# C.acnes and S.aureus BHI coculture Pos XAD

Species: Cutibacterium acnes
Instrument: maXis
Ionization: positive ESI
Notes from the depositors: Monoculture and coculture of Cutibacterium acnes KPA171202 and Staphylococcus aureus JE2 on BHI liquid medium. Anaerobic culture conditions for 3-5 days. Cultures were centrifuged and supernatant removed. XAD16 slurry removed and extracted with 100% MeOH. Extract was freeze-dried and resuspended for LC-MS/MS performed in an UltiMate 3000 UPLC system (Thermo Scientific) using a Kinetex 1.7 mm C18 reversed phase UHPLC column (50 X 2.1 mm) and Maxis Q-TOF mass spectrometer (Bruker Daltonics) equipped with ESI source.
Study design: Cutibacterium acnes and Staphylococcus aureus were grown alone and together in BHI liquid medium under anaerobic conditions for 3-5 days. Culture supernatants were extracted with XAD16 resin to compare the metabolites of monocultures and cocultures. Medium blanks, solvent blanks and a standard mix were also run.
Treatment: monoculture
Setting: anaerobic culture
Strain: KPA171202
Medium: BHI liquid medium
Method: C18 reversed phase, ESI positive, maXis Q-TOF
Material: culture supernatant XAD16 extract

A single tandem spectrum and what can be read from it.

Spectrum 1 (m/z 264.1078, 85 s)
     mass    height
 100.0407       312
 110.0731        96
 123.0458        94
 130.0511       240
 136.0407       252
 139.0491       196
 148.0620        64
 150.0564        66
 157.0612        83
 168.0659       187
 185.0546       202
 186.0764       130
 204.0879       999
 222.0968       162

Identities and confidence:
1 (264.1078): Ion formula probably C10H18NO7+.
Peak formulas, by exact mass: 100.0407 C4H6NO2+; 130.0511 C5H8NO3+; 136.0407 C7H6NO2+; 148.0620 C5H10NO4+; 150.0564 C8H8NO2+; 168.0659 C8H10NO3+; 186.0764 C8H12NO4+; 204.0879 C8H14NO5+; 222.0968 C8H16NO6+
